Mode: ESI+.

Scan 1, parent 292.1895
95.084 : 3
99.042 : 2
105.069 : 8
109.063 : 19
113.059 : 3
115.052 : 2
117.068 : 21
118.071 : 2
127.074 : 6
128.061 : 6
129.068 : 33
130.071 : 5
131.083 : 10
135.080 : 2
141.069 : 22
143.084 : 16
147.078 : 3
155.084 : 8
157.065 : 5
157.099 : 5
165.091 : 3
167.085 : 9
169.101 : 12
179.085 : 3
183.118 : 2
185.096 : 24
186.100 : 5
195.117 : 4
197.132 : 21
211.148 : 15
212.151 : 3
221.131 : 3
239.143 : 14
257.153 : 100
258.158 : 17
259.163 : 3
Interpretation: Ion C17H26NO3+, likely [M+NH4]+ of C17H22O3; structure open. Confidence 0.92. Eluted at 481 s.
Annotated peaks: 257.153 = C17H21O2+ | 239.143 = C17H19O+ | 211.148 = C16H19+ | 197.132 = C15H17+ | 157.099 = C12H13+ | 157.065 = C11H9O+ | 155.084 = C12H11+ | 143.084 = C11H11+ | 141.069 = C11H9+ | 131.083 = C10H11+ | 129.068 = C10H9+ | 127.074 = C7H11O2+ | 117.068 = C9H9+ | 109.063 = C7H9O+ | 105.069 = C8H9+

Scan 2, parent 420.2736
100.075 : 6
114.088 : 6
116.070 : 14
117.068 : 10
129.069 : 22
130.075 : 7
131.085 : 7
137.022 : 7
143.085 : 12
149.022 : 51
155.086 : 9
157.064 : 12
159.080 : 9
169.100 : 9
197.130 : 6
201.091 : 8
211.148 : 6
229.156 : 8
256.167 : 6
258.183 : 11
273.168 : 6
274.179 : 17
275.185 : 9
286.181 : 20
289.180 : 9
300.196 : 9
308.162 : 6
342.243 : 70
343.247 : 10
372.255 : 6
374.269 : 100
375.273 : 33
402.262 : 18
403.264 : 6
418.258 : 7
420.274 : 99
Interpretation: Best ion formula, uncertain: C24H38NO5+. Confidence 0.80. Eluted at 486 s.
Annotated peaks: 420.274 = C24H38NO5+ precursor | 402.262 = C24H36NO4+ | 374.269 = C23H36NO3+ | 342.243 = C22H32NO2+ | 300.196 = C19H26NO2+ | 274.179 = C17H24NO2+ | 273.168 = C14H25O5+ | 258.183 = C17H24NO+ | 256.167 = C17H22NO+ | 229.156 = C16H21O+ | 211.148 = C16H19+ | 201.091 = C13H13O2+ | 197.130 = C15H17+ | 169.100 = C13H13+ | 159.080 = C11H11O+ | 157.064 = C11H9O+ | 155.086 = C12H11+ | 149.022 = C8H5O3+ | 143.085 = C11H11+ | 137.022 = C7H5O3+ | 131.085 = C10H11+ | 129.069 = C10H9+ | 117.068 = C9H9+ | 116.070 = C5H10NO2+ | 100.075 = C5H10NO+

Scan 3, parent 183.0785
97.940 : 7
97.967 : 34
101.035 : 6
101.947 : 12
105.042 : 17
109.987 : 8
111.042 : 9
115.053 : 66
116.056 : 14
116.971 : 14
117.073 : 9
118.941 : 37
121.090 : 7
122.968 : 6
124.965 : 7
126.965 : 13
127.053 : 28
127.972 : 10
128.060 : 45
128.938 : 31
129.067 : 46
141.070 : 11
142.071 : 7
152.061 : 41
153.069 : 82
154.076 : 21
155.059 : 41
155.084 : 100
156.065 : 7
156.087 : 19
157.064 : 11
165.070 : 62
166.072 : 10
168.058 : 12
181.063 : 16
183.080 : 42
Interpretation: Composition C13H11O+; not identified further. Confidence 0.99. Eluted at 489 s.
Annotated peaks: 183.080 = C13H11O+ precursor | 165.070 = C13H9+ | 157.064 = C11H9O+ | 155.084 = C12H11+ | 153.069 = C12H9+ | 141.070 = C11H9+ | 129.067 = C10H9+ | 127.053 = C10H7+ | 115.053 = C9H7+

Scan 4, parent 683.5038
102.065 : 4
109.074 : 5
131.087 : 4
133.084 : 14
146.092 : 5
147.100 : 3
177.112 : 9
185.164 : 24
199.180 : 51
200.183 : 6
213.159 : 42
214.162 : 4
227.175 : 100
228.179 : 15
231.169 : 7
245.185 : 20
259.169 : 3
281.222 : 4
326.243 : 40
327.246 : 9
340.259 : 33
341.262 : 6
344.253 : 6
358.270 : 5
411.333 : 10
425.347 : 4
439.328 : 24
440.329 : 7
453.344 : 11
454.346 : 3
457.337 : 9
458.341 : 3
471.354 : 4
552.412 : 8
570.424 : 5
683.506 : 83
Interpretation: Ion C35H67N6O7+, likely [M+H]+ of C35H66N6O7; structure open. Confidence 0.99. Eluted at 509 s.
Annotated peaks: 683.506 = C35H67N6O7+ precursor | 570.424 = C34H56N3O4+ | 457.337 = C23H45N4O5+ | 453.344 = C24H45N4O4+ | 439.328 = C23H43N4O4+ | 411.333 = C22H43N4O3+ | 231.169 = C11H23N2O3+ | 213.159 = C11H21N2O2+ | 199.180 = C11H23N2O+ | 185.164 = C10H21N2O+ | 146.092 = C5H12N3O2+ | 109.074 = C6H9N2+ | 102.065 = C3H8N3O+

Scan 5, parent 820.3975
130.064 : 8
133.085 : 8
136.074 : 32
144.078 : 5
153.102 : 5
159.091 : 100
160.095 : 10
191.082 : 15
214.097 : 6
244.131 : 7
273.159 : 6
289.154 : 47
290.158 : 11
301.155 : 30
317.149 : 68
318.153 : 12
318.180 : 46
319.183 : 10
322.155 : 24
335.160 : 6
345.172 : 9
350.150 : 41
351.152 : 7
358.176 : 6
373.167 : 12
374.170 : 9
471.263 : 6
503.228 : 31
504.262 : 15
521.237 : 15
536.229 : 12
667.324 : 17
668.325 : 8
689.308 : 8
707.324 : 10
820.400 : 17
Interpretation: Ion C45H54N7O8+, likely [M+H]+ of C45H53N7O8; structure open. Confidence 0.93. Eluted at 511 s.
Annotated peaks: 820.400 = C45H54N7O8+ precursor | 214.097 = C12H12N3O+ | 159.091 = C10H11N2+ | 153.102 = C8H13N2O+ | 144.078 = C10H10N+ | 136.074 = C8H10NO+ | 130.064 = C9H8N+

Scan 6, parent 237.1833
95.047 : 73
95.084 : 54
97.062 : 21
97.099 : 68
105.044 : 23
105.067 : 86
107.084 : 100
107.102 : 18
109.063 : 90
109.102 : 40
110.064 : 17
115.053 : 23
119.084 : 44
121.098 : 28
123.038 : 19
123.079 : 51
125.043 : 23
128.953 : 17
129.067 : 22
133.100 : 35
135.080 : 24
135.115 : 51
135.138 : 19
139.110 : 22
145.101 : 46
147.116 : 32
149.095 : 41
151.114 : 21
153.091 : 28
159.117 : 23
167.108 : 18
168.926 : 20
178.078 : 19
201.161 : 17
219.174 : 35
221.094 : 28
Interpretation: Composition C15H25O2+; not identified further. Confidence 1.00. Eluted at 520 s.
Annotated peaks: 219.174 = C15H23O+ | 201.161 = C15H21+ | 159.117 = C12H15+ | 149.095 = C10H13O+ | 147.116 = C11H15+ | 139.110 = C9H15O+ | 135.115 = C10H15+ | 135.080 = C9H11O+ | 133.100 = C10H13+ | 129.067 = C10H9+ | 123.079 = C8H11O+ | 121.098 = C9H13+ | 119.084 = C9H11+ | 115.053 = C9H7+ | 109.102 = C8H13+ | 109.063 = C7H9O+ | 107.084 = C8H11+ | 105.067 = C8H9+ | 97.099 = C7H13+ | 95.084 = C7H11+ | 95.047 = C6H7O+

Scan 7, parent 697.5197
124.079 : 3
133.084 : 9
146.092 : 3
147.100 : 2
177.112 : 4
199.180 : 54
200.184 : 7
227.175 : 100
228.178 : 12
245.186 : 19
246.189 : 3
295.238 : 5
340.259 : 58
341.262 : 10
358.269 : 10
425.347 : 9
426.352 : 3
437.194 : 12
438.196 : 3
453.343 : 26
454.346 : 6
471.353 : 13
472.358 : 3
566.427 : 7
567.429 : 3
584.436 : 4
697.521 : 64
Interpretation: Ion C36H69N6O7+, likely [M+H]+ of C36H68N6O7; structure open. Confidence 0.92. Eluted at 532 s.
Annotated peaks: 697.521 = C36H69N6O7+ precursor | 471.353 = C24H47N4O5+ | 453.343 = C24H45N4O4+ | 425.347 = C23H45N4O3+ | 199.180 = C11H23N2O+
Structure candidates for C36H68N6O7 [M+H]+, most likely first: CC(C)CC(N)C(=O)NC(CC(C)C)C(=O)NC(CC(C)C)C(=O)NC(CC(C)C)C(=O)NC(CC(C)C)C(=O)NC(CC(C)C)C(=O)O (0.33) | none of these (0.67)

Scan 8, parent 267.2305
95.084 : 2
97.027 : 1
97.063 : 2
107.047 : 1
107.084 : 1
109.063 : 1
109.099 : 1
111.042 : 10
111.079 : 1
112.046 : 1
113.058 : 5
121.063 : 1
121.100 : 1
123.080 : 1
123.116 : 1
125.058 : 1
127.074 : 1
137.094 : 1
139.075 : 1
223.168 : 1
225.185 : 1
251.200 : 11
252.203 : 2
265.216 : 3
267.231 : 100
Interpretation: Ion C17H31O2+, likely [M+H]+ of C17H30O2; structure open. Confidence 0.98. Eluted at 628 s.
Annotated peaks: 267.231 = C17H31O2+ precursor | 251.200 = C16H27O2+ | 225.185 = C14H25O2+ | 223.168 = C14H23O2+ | 139.075 = C8H11O2+ | 137.094 = C9H13O+ | 127.074 = C7H11O2+ | 125.058 = C7H9O2+ | 123.116 = C9H15+ | 123.080 = C8H11O+ | 121.100 = C9H13+ | 121.063 = C8H9O+ | 113.058 = C6H9O2+ | 111.079 = C7H11O+ | 111.042 = C6H7O2+ | 109.099 = C8H13+ | 109.063 = C7H9O+ | 107.084 = C8H11+ | 107.047 = C7H7O+ | 97.063 = C6H9O+ | 97.027 = C5H5O2+ | 95.084 = C7H11+

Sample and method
Source: Photorhabdus
Acquired on: impact
Preparation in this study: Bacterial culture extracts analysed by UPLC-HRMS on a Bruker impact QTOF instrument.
Data set: Xenorhabdus Photorhabdus GoetheUni
MassIVE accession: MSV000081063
